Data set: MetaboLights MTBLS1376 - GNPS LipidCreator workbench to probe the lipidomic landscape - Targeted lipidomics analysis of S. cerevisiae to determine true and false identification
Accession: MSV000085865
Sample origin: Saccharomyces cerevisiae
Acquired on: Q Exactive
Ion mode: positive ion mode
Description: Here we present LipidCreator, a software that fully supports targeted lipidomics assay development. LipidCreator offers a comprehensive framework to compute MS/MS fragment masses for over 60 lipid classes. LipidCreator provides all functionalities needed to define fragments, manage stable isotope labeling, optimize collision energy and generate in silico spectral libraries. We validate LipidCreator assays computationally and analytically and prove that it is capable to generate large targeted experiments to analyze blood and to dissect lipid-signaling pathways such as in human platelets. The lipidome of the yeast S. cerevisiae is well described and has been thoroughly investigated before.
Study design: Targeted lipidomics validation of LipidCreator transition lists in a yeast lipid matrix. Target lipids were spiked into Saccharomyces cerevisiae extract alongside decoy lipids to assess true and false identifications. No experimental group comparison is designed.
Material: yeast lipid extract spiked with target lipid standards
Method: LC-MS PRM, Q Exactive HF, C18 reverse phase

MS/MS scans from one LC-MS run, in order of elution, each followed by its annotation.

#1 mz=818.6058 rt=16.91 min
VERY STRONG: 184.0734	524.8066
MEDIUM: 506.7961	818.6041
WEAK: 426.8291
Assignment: [M+H]+ of PC O-40:7, C48H84NO7P (rule-based lipid annotation).

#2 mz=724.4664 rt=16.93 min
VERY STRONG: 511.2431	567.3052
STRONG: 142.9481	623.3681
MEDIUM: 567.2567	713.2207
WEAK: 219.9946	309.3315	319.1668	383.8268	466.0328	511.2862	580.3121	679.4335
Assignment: No annotation.

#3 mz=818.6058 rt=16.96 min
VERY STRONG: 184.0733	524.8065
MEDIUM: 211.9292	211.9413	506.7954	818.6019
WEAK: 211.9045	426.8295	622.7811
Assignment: Lipid: PC O-40:7 (C48H84NO7P, [M+H]+).

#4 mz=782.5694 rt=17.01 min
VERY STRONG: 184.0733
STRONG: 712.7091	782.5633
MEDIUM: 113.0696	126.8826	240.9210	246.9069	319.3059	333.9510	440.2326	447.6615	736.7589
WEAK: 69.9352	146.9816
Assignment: Likely formula C44H80NO8P ([M+H]+, ion C44H81NO8P+). Likely class: Glycerophospholipids. (p = 0.99)

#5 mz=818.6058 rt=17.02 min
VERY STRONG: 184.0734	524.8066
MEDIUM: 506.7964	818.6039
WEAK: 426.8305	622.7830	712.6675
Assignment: ether phosphatidylcholine; PC O-40:7; C48H84NO7P; [M+H]+.

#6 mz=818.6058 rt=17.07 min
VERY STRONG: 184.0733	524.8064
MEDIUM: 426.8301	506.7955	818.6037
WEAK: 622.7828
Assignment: Level 3: PC O-40:7 | C48H84NO7P | [M+H]+. Only the total of carbons and double bonds is known.

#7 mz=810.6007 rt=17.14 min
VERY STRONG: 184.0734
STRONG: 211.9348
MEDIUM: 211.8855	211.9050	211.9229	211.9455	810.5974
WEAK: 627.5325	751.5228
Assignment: Fragments are those of a phosphatidylcholine. Mass fits PC 38:4, C46H84NO8P, as [M+H]+.

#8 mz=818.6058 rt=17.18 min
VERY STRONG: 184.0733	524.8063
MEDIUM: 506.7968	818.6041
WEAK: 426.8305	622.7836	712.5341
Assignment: Level 3: PC O-40:7 | C48H84NO7P | [M+H]+.

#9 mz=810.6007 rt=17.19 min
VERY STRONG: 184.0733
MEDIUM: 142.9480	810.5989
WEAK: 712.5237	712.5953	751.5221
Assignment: phosphatidylcholine; PC 38:4; C46H84NO8P; [M+H]+.

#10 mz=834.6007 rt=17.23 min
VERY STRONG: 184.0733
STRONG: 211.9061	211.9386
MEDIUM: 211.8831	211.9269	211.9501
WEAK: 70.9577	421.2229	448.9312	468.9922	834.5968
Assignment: phosphatidylcholine; PC 40:6; C48H84NO8P; [M+H]+.

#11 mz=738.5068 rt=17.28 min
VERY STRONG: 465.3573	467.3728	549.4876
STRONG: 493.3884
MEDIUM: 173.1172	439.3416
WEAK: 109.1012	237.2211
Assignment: Formula only (level 4): C41H72NO8P, [M+H]+.
Peak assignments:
  173.1172 C9H17O3+
  439.3416 C26H47O5+
  465.3573 C28H49O5+
  467.3728 C28H51O5+
  493.3884 C30H53O5+
  549.4876 C35H65O4+

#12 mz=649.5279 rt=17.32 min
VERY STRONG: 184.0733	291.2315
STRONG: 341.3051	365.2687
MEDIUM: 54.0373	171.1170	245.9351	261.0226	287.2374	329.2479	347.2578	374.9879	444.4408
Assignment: [M+H]+ of SM 30:0;O2, C35H73N2O6P (rule-based lipid annotation).
Peak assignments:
  171.1170 C13H15+
  287.2374 C20H31O+
  291.2315 C19H31O2+
  329.2479 C22H33O2+
  341.3051 C21H41O3+
  347.2578 C22H35O3+
  444.4408 C27H58NO3+
